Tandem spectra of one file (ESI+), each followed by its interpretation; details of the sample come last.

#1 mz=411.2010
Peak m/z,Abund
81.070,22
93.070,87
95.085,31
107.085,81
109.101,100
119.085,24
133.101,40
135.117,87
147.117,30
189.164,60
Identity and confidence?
Tentative composition C21H31O8+. RT = 247 s.
Peak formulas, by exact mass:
  81.070 C6H9+
  93.070 C7H9+
  95.085 C7H11+
  107.085 C8H11+
  109.101 C8H13+
  119.085 C9H11+
  133.101 C10H13+
  135.117 C10H15+
  147.117 C11H15+
  189.164 C14H21+

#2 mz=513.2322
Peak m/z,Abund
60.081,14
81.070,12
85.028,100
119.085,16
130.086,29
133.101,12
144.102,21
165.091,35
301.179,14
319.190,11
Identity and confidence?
Composition C25H37O11+; not identified further. Another ion of the same compound would help confirm this. RT = 260 s.
Peak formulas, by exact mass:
  81.070 C6H9+
  85.028 C4H5O2+
  119.085 C9H11+
  133.101 C10H13+
  165.091 C10H13O2+
  301.179 C19H25O3+
  319.190 C19H27O4+

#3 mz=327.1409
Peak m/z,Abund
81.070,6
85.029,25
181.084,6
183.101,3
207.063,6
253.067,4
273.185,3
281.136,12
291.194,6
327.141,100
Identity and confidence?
C14H24NaO7+; most likely C14H24O7 as [M+Na]+. No structure assigned. Likely class: Carboxylic acids and derivatives. RT = 290 s.
Peak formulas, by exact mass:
  81.070 C6H9+
  85.029 C4H5O2+
  181.084 C8H14NaO3+
  183.101 C10H15O3+
  207.063 C9H12NaO4+
  281.136 C13H22NaO5+
  327.141 precursor
Ranked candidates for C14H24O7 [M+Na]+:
  1,3-Dibutyl citrate, CCCCOC(=O)CC(O)(CC(=O)OCCCC)C(=O)O (14%)
  CC(C)COC(=O)CC(O)(CC(=O)OCC(C)C)C(=O)O (4%)
  not listed (82%)

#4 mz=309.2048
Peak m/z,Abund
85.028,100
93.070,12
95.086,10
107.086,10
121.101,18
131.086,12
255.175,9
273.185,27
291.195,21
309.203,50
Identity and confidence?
Unknown. RT = 248 s

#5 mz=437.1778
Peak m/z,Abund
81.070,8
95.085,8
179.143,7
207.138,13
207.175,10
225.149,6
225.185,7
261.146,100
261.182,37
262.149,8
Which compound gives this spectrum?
C20H30NaO9+; most likely C20H30O9 as [M+Na]+. No structure assigned. RT = 248 s.
Peak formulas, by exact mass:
  81.070 C6H9+
  95.085 C7H11+
  179.143 C12H19O+
  207.138 C13H19O2+
  207.175 C14H23O+
  225.149 C13H21O3+
  225.185 C14H25O2+
  261.146 C14H22NaO3+
  261.182 C15H26NaO2+

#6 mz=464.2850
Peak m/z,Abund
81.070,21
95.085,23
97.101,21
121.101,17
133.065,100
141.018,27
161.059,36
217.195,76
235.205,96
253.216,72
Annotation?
C22H42NO9+; most likely C22H38O9 as [M+NH4]+. No structure assigned. RT = 288 s.
Peak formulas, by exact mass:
  81.070 C6H9+
  95.085 C7H11+
  97.101 C7H13+
  121.101 C9H13+
  133.065 C9H9O+
  141.018 C6H5O4+
  161.059 C10H9O2+
  217.195 C16H25+
  235.205 C16H27O+
  253.216 C16H29O2+

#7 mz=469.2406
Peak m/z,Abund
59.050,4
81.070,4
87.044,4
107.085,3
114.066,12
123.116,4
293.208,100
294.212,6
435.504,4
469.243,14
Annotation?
C22H38NaO9+; most likely C22H38O9 as [M+Na]+. No structure assigned. RT = 291 s.
Peak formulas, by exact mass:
  87.044 C4H7O2+
  123.116 C9H15+
  293.208 C16H30NaO3+
  469.243 precursor

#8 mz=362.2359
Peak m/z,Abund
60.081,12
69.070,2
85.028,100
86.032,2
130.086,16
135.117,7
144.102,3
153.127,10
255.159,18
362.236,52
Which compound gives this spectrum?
Tentative composition C18H36NO4S+. Likely class: Fatty Acyls. RT = 275 s.
Peak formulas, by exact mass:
  60.081 C3H10N+
  85.028 C4H5O2+
  130.086 C6H12NO2+
  135.117 C10H15+
  153.127 C10H17O+
  255.159 C14H23O4+
  362.236 precursor
Ranked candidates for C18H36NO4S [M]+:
  C[N+](C)(C)CC(CC(=O)O)OC(=O)CCCCCCCCCCS (in silico) (8%)
  CSCCCCCCCCCC(=O)OC(CC(=O)O)C[N+](C)(C)C (in silico) (8%)
  not listed (84%)

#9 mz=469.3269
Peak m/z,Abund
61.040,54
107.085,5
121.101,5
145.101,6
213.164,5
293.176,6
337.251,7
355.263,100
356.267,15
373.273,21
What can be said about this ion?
C25H45N2O6+; most likely C25H41NO6 as [M+NH4]+. No structure assigned. RT = 258 s.
Peak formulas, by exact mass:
  107.085 C8H11+
  121.101 C9H13+
  145.101 C11H13+
  213.164 C16H21+
  337.251 C24H33O+
  355.263 C24H35O2+
  373.273 C24H37O3+
Ranked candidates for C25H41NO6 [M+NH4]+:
  CC(CCC(=O)O)C1CCC2C3C(O)CC4CC(OC(N)=O)CCC4(C)C3CC(O)C12C (in silico) (22%)
  not listed (78%)

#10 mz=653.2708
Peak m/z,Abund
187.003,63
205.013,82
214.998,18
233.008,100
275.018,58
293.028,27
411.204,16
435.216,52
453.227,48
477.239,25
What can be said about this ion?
Unknown. RT = 286 s

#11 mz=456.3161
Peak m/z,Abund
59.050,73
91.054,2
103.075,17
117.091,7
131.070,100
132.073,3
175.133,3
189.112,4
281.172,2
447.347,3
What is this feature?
C21H46NO9+; most likely C21H42O9 as [M+NH4]+. No structure assigned. Likely class: Organooxygen compounds. RT = 255 s.
Peak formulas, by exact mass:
  59.050 C3H7O+
  103.075 C5H11O2+
  117.091 C6H13O2+
  131.070 C6H11O3+
  189.112 C9H17O4+
Ranked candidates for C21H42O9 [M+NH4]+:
  CC(O)COC(C)COC(C)COC(C)COC(C)COC(C)COC(C)C(=O)O (in silico) (15%)
  CC(O)COC(C)COC(C)COC(C)COC(C)COC(C)COCCC(=O)O (5%)
  not listed (80%)

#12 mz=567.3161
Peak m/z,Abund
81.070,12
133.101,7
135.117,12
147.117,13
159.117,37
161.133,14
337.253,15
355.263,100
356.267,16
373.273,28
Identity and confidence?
Composition C30H47O10+; not identified further. Likely class: Steroids and steroid derivatives. RT = 261 s.
Peak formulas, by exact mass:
  81.070 C6H9+
  133.101 C10H13+
  135.117 C10H15+
  147.117 C11H15+
  159.117 C12H15+
  161.133 C12H17+
  337.253 C24H33O+
  355.263 C24H35O2+
  373.273 C24H37O3+

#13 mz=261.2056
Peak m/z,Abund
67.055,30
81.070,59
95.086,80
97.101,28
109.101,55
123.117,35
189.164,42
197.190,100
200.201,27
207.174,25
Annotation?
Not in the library, but it fragments like Brassylic acid (O=C(O)CCCCCCCCCCCC(=O)O) offset by +16.0313 = +CH4. Formula C14H28O4, [M+H]+. The formula is firmer than the structure. RT = 253 s.
Peak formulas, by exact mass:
  67.055 C5H7+
  81.070 C6H9+
  95.086 C7H11+
  97.101 C7H13+
  109.101 C8H13+
  123.117 C9H15+
  189.164 C14H21+
  197.190 C13H25O+
  207.174 C14H23O+

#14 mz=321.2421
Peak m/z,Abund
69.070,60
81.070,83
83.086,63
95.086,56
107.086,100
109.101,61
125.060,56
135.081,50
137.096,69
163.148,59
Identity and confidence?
Level 3: related to FA 18:4, with +C2H4O (+44.0262 Da). Ion C20H33O3+, neutral C20H32O3. The scaffold is a hypothesis. RT = 278 s.
Peak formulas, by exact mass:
  69.070 C5H9+
  81.070 C6H9+
  83.086 C6H11+
  95.086 C7H11+
  107.086 C8H11+
  109.101 C8H13+
  125.060 C7H9O2+
  135.081 C9H11O+
  137.096 C9H13O+
  163.148 C12H19+

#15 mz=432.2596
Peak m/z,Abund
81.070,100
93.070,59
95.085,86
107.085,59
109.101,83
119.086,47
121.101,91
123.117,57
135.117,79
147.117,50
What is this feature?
Composition C21H38NO8+; not identified further. RT = 286 s.
Peak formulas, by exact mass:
  81.070 C6H9+
  93.070 C7H9+
  95.085 C7H11+
  107.085 C8H11+
  109.101 C8H13+
  119.086 C9H11+
  121.101 C9H13+
  123.117 C9H15+
  135.117 C10H15+
  147.117 C11H15+

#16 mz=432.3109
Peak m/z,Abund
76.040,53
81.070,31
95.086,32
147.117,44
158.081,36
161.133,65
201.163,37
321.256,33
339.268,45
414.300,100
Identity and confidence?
Composition C26H42NO4+; not identified further. Likely class: Steroids and steroid derivatives. RT = 273 s.
Peak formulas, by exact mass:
  76.040 C2H6NO2+
  81.070 C6H9+
  95.086 C7H11+
  147.117 C11H15+
  158.081 C7H12NO3+
  161.133 C12H17+
  201.163 C15H21+
  339.268 C24H35O+
  414.300 C26H40NO3+

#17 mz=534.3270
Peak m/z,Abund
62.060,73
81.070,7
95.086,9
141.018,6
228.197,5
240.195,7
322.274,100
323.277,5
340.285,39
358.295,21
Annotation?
Composition C26H48NO10+; not identified further. RT = 256 s.
Peak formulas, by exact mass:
  62.060 C2H8NO+
  81.070 C6H9+
  95.086 C7H11+
  141.018 C6H5O4+
  240.195 C14H26NO2+
  322.274 C20H36NO2+
  340.285 C20H38NO3+
  358.295 C20H40NO4+

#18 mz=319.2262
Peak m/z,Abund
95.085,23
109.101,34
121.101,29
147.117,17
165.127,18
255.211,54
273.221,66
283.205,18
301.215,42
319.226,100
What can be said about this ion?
Composition C20H31O3+; not identified further. Likely class: Prenol lipids. RT = 285 s.
Peak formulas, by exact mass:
  95.085 C7H11+
  109.101 C8H13+
  121.101 C9H13+
  147.117 C11H15+
  165.127 C11H17O+
  255.211 C19H27+
  273.221 C19H29O+
  283.205 C20H27O+
  301.215 C20H29O2+
  319.226 precursor

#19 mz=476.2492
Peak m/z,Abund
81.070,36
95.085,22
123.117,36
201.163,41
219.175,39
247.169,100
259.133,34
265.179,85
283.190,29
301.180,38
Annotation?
C22H38NO10+; most likely C22H34O10 as [M+NH4]+. No structure assigned. RT = 279 s.
Peak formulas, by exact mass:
  81.070 C6H9+
  95.085 C7H11+
  123.117 C9H15+
  201.163 C15H21+
  219.175 C15H23O+
  247.169 C16H23O2+
  259.133 C16H19O3+
  265.179 C16H25O3+
  283.190 C16H27O4+
  301.180 C19H25O3+

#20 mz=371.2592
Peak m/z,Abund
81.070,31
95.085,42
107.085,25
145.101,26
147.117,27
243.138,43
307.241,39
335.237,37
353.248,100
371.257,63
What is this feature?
Composition C24H35O3+; not identified further. Likely class: Steroids and steroid derivatives. RT = 278 s.
Peak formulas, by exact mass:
  81.070 C6H9+
  95.085 C7H11+
  107.085 C8H11+
  145.101 C11H13+
  147.117 C11H15+
  243.138 C16H19O2+
  335.237 C24H31O+
  353.248 C24H33O2+
  371.257 precursor

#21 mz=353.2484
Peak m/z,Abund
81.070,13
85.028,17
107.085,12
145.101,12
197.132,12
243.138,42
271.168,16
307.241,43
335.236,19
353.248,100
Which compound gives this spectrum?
Composition C24H33O2+; not identified further. Likely class: Steroids and steroid derivatives. RT = 278 s.
Peak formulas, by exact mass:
  81.070 C6H9+
  85.028 C4H5O2+
  107.085 C8H11+
  145.101 C11H13+
  197.132 C15H17+
  243.138 C16H19O2+
  307.241 C23H31+
  335.236 C24H31O+
  353.248 precursor

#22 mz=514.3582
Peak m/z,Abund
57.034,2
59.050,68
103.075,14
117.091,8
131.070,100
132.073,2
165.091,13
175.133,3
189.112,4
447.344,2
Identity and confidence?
C24H52NO10+; most likely C24H48O10 as [M+NH4]+. No structure assigned. RT = 274 s.
Peak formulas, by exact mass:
  59.050 C3H7O+
  103.075 C5H11O2+
  117.091 C6H13O2+
  131.070 C6H11O3+
  165.091 C10H13O2+
  189.112 C9H17O4+
Ranked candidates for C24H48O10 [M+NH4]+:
  CC(O)COC(C)COC(C)COC(C)COC(C)COC(C)COC(C)COC(C)C(=O)O (in silico) (16%)
  CC(O)COC(C)COC(C)COC(C)C(=O)OC(C)COC(C)COC(C)COC(C)CO (8%)
  CC(O)COC(C)COC(C)COC(C)COC(C)COC(C)COC(C)COCCC(=O)O (4%)
  not listed (72%)

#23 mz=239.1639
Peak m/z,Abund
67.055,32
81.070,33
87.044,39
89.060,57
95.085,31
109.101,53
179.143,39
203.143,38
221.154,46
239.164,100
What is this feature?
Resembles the [M+H-H2O]+ spectrum of 5-hydroxyculmorin (CC1(C)C(O)CCC2(C)C3C(O)CC2(C)C(O)C31, m/z 237.1849); the precursor differs by +O -CH2. Ion formula C14H23O3+. Treat the relationship as a lead only. RT = 272 s.
Peak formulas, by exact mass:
  67.055 C5H7+
  81.070 C6H9+
  87.044 C4H7O2+
  95.085 C7H11+
  109.101 C8H13+
  179.143 C12H19O+
  203.143 C14H19O+
  221.154 C14H21O2+
  239.164 precursor

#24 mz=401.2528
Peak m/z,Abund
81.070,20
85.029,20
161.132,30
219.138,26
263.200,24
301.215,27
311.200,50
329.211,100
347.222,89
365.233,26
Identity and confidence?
C21H37O7+; most likely C21H36O7 as [M+H]+. No structure assigned. RT = 277 s.
Peak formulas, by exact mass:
  81.070 C6H9+
  85.029 C4H5O2+
  161.132 C12H17+
  219.138 C14H19O2+
  311.200 C21H27O2+
  329.211 C21H29O3+
  347.222 C21H31O4+
  365.233 C21H33O5+

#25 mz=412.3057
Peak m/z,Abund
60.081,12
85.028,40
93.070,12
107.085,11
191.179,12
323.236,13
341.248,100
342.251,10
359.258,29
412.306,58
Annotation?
Composition C23H42NO5+; not identified further. Likely class: Steroids and steroid derivatives. RT = 275 s.
Peak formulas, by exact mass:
  85.028 C4H5O2+
  93.070 C7H9+
  107.085 C8H11+
  191.179 C14H23+
  323.236 C23H31O+
  341.248 C23H33O2+
  359.258 C23H35O3+
  412.306 precursor

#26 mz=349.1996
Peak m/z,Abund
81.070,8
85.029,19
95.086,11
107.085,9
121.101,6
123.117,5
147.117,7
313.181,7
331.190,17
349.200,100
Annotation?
Tentative composition C20H29O5+. RT = 282 s.
Peak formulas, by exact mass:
  81.070 C6H9+
  85.029 C4H5O2+
  95.086 C7H11+
  107.085 C8H11+
  121.101 C9H13+
  123.117 C9H15+
  147.117 C11H15+
  313.181 C20H25O3+
  331.190 C20H27O4+
  349.200 precursor

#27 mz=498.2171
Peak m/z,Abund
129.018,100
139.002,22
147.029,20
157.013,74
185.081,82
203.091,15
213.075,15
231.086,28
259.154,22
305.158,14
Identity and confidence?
C20H36NO13+; most likely C20H32O13 as [M+NH4]+. No structure assigned. RT = 247 s.
Peak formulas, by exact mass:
  129.018 C5H5O4+
  147.029 C5H7O5+
  157.013 C6H5O5+
  185.081 C9H13O4+
  203.091 C9H15O5+
  213.075 C10H13O5+
  231.086 C10H15O6+
  259.154 C13H23O5+

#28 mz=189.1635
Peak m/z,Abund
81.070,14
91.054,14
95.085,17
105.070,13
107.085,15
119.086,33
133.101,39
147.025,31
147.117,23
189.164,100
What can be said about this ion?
Composition C14H21+; not identified further. May be an in-source fragment. RT = 265 s.
Peak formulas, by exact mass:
  81.070 C6H9+
  91.054 C7H7+
  95.085 C7H11+
  105.070 C8H9+
  107.085 C8H11+
  119.086 C9H11+
  133.101 C10H13+
  147.117 C11H15+
  189.164 precursor

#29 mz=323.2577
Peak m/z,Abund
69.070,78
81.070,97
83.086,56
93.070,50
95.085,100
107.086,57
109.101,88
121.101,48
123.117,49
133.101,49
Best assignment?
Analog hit: FA 20:4 | [M+H]+ | delta +18.0106 | +H2O. Ion formula C20H35O3+. The link is tentative. RT = 269 s.
Peak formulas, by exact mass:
  69.070 C5H9+
  81.070 C6H9+
  83.086 C6H11+
  93.070 C7H9+
  95.085 C7H11+
  107.086 C8H11+
  109.101 C8H13+
  121.101 C9H13+
  123.117 C9H15+
  133.101 C10H13+

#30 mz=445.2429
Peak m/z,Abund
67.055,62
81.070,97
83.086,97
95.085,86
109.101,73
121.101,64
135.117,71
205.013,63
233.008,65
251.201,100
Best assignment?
Composition C22H37O9+; not identified further. RT = 264 s.
Peak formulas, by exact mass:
  67.055 C5H7+
  81.070 C6H9+
  83.086 C6H11+
  95.085 C7H11+
  109.101 C8H13+
  121.101 C9H13+
  135.117 C10H15+
  251.201 C16H27O2+

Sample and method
Sample origin: Homo sapiens
Mass spectrometer: Q Exactive
Material: urine
Method: C18 RP-UHPLC, positive mode, Q Exactive
Study: IIN - Seed Urine Data
Keywords: Urine, Diabetes, Human
Repository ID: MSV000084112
